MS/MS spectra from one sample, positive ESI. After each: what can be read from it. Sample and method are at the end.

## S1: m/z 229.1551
84.0807 15 C5H10N+
86.0962 77 C5H12N+
87.1015 4
116.0705 100 C5H10NO2+
117.0741 5
129.1022 12 C6H13N2O+
130.0504 5 C5H8NO3+
130.1025 4
213.1578 4
229.1547 49 C11H21N2O3+ (precursor)
Call: Composition C11H21N2O3+; not identified further. May be an in-source fragment. Eluted at 2.2 min.

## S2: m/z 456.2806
84.0441 4
84.0800 9 C5H10N+
86.0964 15 C5H12N+
110.0707 8 C5H8N3+
129.1018 11 C6H13N2O+
130.0502 7 C5H8NO3+
147.0769 12 C5H11N2O3+
229.1547 6 C11H21N2O3+
244.1290 100 C10H18N3O4+
245.1338 12
Call: Likely formula C21H37N5O6 ([M+H]+, ion C21H38N5O6+). Eluted at 2.2 min.

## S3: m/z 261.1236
84.0804 44 C5H10N+
86.0960 79 C5H12N+
107.0496 22 C7H7O+
110.0704 18
116.0704 33 C5H10NO2+
120.0809 82 C8H10N+
129.1016 36 C6H13N2O+
136.0755 64 C8H10NO+
156.0768 27
261.1245 100 C14H17N2O3+ (precursor)
Call: [M+H]+ of C14H16N2O3: cyclo(tyrosyl-prolyl), O=C1NC(Cc2ccc(O)cc2)C(=O)N2CCCC12, or an isomer much like it. Eluted at 2.4 min.
Ranked candidates for C14H16N2O3 [M+H]+: cyclo(tyrosyl-prolyl), O=C1NC(Cc2ccc(O)cc2)C(=O)N2CCCC12: 0.49; not listed: 0.51

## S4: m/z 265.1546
84.0807 11 C5H10N+
86.0963 18 C5H12N+
110.0706 7
116.0701 19 C5H10NO2+
120.0807 100 C8H10N+
121.0835 20
129.1015 7 C6H13N2O+
166.0865 73 C9H12NO2+
167.0896 10
265.1547 29 C14H21N2O3+ (precursor)
Call: Likely formula C14H20N2O3 ([M+H]+, ion C14H21N2O3+). Eluted at 2.4 min.
Ranked candidates for C14H20N2O3 [M+H]+: Valylphenylalanine, CC(C)C(N)C(=O)NC(Cc1ccccc1)C(=O)O: 0.30; not listed: 0.70

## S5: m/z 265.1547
84.0802 9 C5H10N+
86.0967 25 C5H12N+
116.0707 30 C5H10NO2+
117.0729 14
120.0805 100 C8H10N+
121.0838 26
129.1024 10 C6H13N2O+
166.0870 71 C9H12NO2+
167.0899 8
265.1545 35 C14H21N2O3+ (precursor)
Call: Likely formula C14H20N2O3 ([M+H]+, ion C14H21N2O3+). Eluted at 2.4 min.
Ranked candidates for C14H20N2O3 [M+H]+: Valylphenylalanine, CC(C)C(N)C(=O)NC(Cc1ccccc1)C(=O)O: 0.30; not listed: 0.70

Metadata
Organism or sample type: Gordonibacter sp.
MS platform: maXis
Preparation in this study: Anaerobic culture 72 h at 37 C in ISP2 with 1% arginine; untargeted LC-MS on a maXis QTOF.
Time: 72 h
Strain: 28C
Medium: ISP2 with 1% arginine
Setting: anaerobic, 37 C
Method: maXis
Study: UCSF E lenta cultures of 30 isolates
